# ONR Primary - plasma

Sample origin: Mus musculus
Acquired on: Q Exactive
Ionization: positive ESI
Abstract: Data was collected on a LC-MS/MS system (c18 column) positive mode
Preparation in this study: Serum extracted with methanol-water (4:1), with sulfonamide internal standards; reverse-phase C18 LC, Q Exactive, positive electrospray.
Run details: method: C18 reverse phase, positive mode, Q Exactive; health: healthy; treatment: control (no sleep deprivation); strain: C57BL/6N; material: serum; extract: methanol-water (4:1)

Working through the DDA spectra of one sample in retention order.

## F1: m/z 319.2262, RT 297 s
high (above 20% of base peak) at m/z 301.2154 [C20H29O2+], 159.1167 [C12H15+], 131.0855 [C10H11+], 105.0697 [C8H9+], 171.1166 [C13H15+], 81.0700 [C6H9+], 283.2051 [C20H27O+], 119.0853 [C9H11+], 145.1010 [C11H13+], 93.0698 [C7H9+], 91.0543 [C7H7+], 137.0459, 95.0856 [C7H11+], 147.1167 [C11H15+].
-> Ion formula C20H31O3+; adduct and structure open.

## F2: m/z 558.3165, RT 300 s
high (above 20% of base peak) at m/z 104.1070 [C5H14NO+], 499.2428 [C23H41NaO8P+].
mid (5-20%) at m/z 86.0966 [C5H12N+], 146.9818 [C2H5NaO4P+], 375.2511 [C21H36NaO4+], 59.0496 [C3H7O+].
low (below 5%) at m/z 558.3173 [C26H50NNaO8P+ precursor], 117.0911 [C6H13O2+], 500.2469, 184.0737, 81.0701, 60.0812, 105.1105, 57.0339.
-> Ion C26H50NNaO8P+, likely [M+Na]+ of C26H50NO8P; structure open. Likely class: Glycerophospholipids.

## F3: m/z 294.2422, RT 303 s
high (above 20% of base peak) at m/z 277.2159 [C18H29O2+], 165.1275 [C11H17O+], 95.0492 [C6H7O+], 81.0700 [C6H9+], 85.1013 [C6H13+], 95.0855 [C7H11+], 113.0961 [C7H13O+], 93.0699 [C7H9+], 107.0855 [C8H11+], 67.0546 [C5H7+].
mid (5-20%) at m/z 170.1177 [C9H16NO2+], 69.0702 [C5H9+], 147.1170 [C11H15+], 109.1011 [C8H13+].
-> Ion formula C18H32NO2+; adduct and structure open.

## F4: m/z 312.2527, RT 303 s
high (above 20% of base peak) at m/z 277.2158 [C18H29O2+], 295.2260 [C18H31O3+], 165.1273 [C11H17O+], 294.2422 [C18H32NO2+].
mid (5-20%) at m/z 95.0491 [C6H7O+], 95.0856 [C7H11+], 81.0701 [C6H9+], 248.8999, 85.1011 [C6H13+], 113.0961 [C7H13O+], 109.1013 [C8H13+], 107.0854 [C8H11+], 278.2185, 67.0546 [C5H7+].
-> Ion formula C18H34NO3+; adduct and structure open.

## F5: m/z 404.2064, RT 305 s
high (above 20% of base peak) at m/z 105.0699 [C8H9+], 121.0648 [C8H9O+].
mid (5-20%) at m/z 69.0338 [C4H5O+], 129.0546 [C6H9O3+], 147.0651 [C6H11O4+], 93.0699 [C7H9+].
low (below 5%) at m/z 111.0440, 83.0492, 106.0733, 85.0284, 267.1228, 119.0492, 122.0682, 81.0337.
-> Ion C22H30NO6+, likely [M+NH4]+ of C22H26O6; structure open.
Candidates for C22H26O6 [M+NH4]+, with the chance of each: Cc1ccc(C2OC3COC(c4ccc(C)cc4)OC3C(C(O)CO)O2)cc1, p=0.47 | Cc1ccc(C2OCC(C(O)C(O)C3COC(c4ccc(C)cc4)O3)O2)cc1, p=0.09 | Cc1ccccc1C1OC2COC(c3ccccc3C)OC2C(C(O)CO)O1, p=0.04 | Cc1ccc(C2OCC(C3OC(c4ccc(C)cc4)OC3C(O)CO)O2)cc1, p=0.03 | none of these, p=0.37

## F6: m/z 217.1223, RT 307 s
high (above 20% of base peak) at m/z 161.0597 [C10H9O2+], 57.0704 [C4H9+], 217.1225 [C14H17O2+ precursor].
low (below 5%) at m/z 162.0631, 70.0654, 153.9364, 158.0593, 58.0737, 135.9265, 152.9642.
-> Ion formula C14H17O2+; adduct and structure open.

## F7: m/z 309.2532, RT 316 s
high (above 20% of base peak) at m/z 194.1903 [C13H24N+], 70.0655 [C4H8N+], 309.2522 [C18H33N2O2+ precursor], 116.0706 [C5H10NO2+], 246.2216 [C17H28N+].
mid (5-20%) at m/z 292.2272 [C18H30NO2+], 274.2163 [C18H28NO+], 68.0499 [C4H6N+], 291.1949.
low (below 5%) at m/z 95.0854 [C7H11+], 57.0704 [C4H9+], 293.2102, 195.1936, 69.0702.
-> Best ion formula, uncertain: C18H33N2O2+. Likely class: Carboxylic acids and derivatives.

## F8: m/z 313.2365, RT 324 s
high (above 20% of base peak) at m/z 277.2159 [C18H29O2+], 121.1012 [C9H13+], 313.2368 [C18H33O4+ precursor], 248.8999, 93.0699 [C7H9+], 81.0701 [C6H9+], 95.0857 [C7H11+], 135.1164 [C10H15+], 83.0856 [C6H11+], 107.0854 [C8H11+], 174.8999, 67.0547 [C5H7+], 69.0702 [C5H9+], 84.9598.
-> Ion formula C18H33O4+; adduct and structure open.

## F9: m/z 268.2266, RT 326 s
high (above 20% of base peak) at m/z 99.0804 [C6H11O+], 71.0858 [C5H11+], 251.2004 [C16H27O2+], 141.0909 [C8H13O2+], 95.0855 [C7H11+], 135.1168 [C10H15+], 81.0701 [C6H9+], 109.1014 [C8H13+], 153.1273 [C10H17O+], 67.0546 [C5H7+], 119.0855 [C9H11+].
mid (5-20%) at m/z 268.2275 [C16H30NO2+ precursor], 93.0698 [C7H9+], 107.0856 [C8H11+].
-> Ion formula C16H30NO2+; adduct and structure open.

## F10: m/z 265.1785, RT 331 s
high (above 20% of base peak) at m/z 265.1783 [C16H25O3+ precursor], 95.0853 [C7H11+], 109.1012 [C8H13+], 67.0545 [C5H7+], 81.0700 [C6H9+], 107.0854 [C8H11+], 247.1683 [C16H23O2+], 121.1011 [C9H13+], 93.0699 [C7H9+].
mid (5-20%) at m/z 205.1582 [C14H21O+], 133.1010 [C10H13+], 147.1168 [C11H15+], 119.0860 [C9H11+], 69.0703 [C5H9+].
-> Ion formula C16H25O3+; adduct and structure open.

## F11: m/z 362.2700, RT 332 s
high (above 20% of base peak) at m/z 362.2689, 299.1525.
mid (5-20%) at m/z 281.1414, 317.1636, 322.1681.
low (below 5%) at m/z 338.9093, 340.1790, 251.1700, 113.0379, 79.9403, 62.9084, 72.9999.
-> No annotation.

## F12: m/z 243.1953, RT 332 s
high (above 20% of base peak) at m/z 95.0854 [C7H11+], 83.0857 [C6H11+], 109.1011 [C8H13+], 81.0701 [C6H9+], 97.1011 [C7H13+], 243.1957 [C14H27O3+ precursor], 67.0546 [C5H7+], 123.1168 [C9H15+], 189.1637 [C14H21+], 198.1278.
mid (5-20%) at m/z 69.0703 [C5H9+], 55.0548 [C4H7+], 161.1326, 93.0700.
-> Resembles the [M+H-H2O]+ spectrum of 9,10-Dihydroxystearic acid (CCCCCCCCC(O)C(O)CCCCCCCC(=O)O, m/z 299.2581); the precursor differs by -C4H8. That gives C14H27O3+. The link is tentative.

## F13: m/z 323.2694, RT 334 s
high (above 20% of base peak) at m/z 208.2059 [C14H26N+], 70.0654 [C4H8N+], 323.2690 [C19H35N2O2+ precursor], 116.0706 [C5H10NO2+], 260.2372 [C18H30N+].
mid (5-20%) at m/z 68.0498 [C4H6N+], 288.2325 [C19H30NO+].
low (below 5%) at m/z 209.2099, 57.0702, 306.2424, 305.2584, 119.0856, 85.1012, 120.0808.
-> Best ion formula, uncertain: C19H35N2O2+. Likely class: Carboxylic acids and derivatives.

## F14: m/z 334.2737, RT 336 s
high (above 20% of base peak) at m/z 334.2735 [C21H36NO2+ precursor], 302.2473 [C20H32NO+].
low (below 5%) at m/z 274.2531 [C19H32N+], 84.9596, 303.2500, 95.0854 [C7H11+], 81.0698 [C6H9+], 204.1748 [C14H22N+], 67.0545, 155.1066.
-> Ion C21H36NO2+, likely [M+H]+ of C21H35NO2; structure open.

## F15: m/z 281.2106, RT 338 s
high (above 20% of base peak) at m/z 95.0855 [C7H11+], 81.0701 [C6H9+], 281.2117 [C17H29O3+ precursor], 109.1012 [C8H13+], 67.0545 [C5H7+], 121.1011 [C9H13+], 69.0703 [C5H9+], 107.0854 [C8H11+], 93.0699 [C7H9+], 71.0859 [C5H11+], 83.0857 [C6H11+], 123.1166 [C9H15+], 135.0803 [C9H11O+], 133.1013 [C10H13+].
-> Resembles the [M+H-H2O]+ spectrum of FA 18:2;O (m/z 279.2319); the precursor differs by +O -CH2. That gives C17H29O3+. The scaffold is a hypothesis.

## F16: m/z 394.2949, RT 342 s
high (above 20% of base peak) at m/z 85.0284 [C4H5O2+], 394.2994 [C23H40NO4+ precursor].
mid (5-20%) at m/z 353.2000, 60.0812 [C3H10N+], 67.0545 [C5H7+], 93.0698 [C7H9+], 335.1892, 162.1269 [C11H16N+], 95.0856 [C7H11+], 84.0807 [C5H10N+], 313.1450, 371.2097, 109.1015 [C8H13+], 342.0919.
-> Ion formula C23H40NO4+; adduct and structure open. Likely class: Fatty Acyls.

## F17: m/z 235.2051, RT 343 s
high (above 20% of base peak) at m/z 235.2049 [C16H27O+ precursor], 217.1949 [C16H25+], 95.0856 [C7H11+], 193.9301, 81.0699 [C6H9+], 211.9408, 109.1010 [C8H13+], 121.1006 [C9H13+], 67.0545 [C5H7+], 57.0704 [C4H9+], 135.1168 [C10H15+], 171.0326, 133.1009 [C10H13+], 93.0700 [C7H9+].
-> Ion formula C16H27O+; adduct and structure open.

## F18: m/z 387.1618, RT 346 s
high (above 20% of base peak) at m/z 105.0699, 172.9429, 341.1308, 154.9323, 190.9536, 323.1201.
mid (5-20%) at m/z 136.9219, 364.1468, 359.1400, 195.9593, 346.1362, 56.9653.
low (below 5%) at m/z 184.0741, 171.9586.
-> No annotation.

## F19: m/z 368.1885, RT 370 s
high (above 20% of base peak) at m/z 105.0699 [C8H9+], 309.1506 [C17H25O3S+].
mid (5-20%) at m/z 327.1611 [C17H27O4S+], 350.1773 [C19H28NO3S+], 121.0651 [C8H9O+], 307.1357 [C17H23O3S+], 333.2775, 81.0700 [C6H9+].
low (below 5%) at m/z 119.0489, 145.1008, 95.0857, 93.0699, 109.1014, 351.2903.
-> Ion C19H30NO4S+; neutral C19H29NO4S, RDBE 6; structure open.

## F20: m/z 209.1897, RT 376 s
high (above 20% of base peak) at m/z 69.0702 [C5H9+], 209.1898 [C14H25O+ precursor], 191.1793 [C14H23+], 95.0855 [C7H11+], 135.1167 [C10H15+], 83.0856 [C6H11+], 109.1011 [C8H13+], 121.1011 [C9H13+], 81.0700 [C6H9+], 97.1012 [C7H13+], 84.9598, 55.0547 [C4H7+], 111.1168 [C8H15+], 107.0854 [C8H11+].
-> Ion formula C14H25O+; adduct and structure open. Likely class: Fatty Acyls.
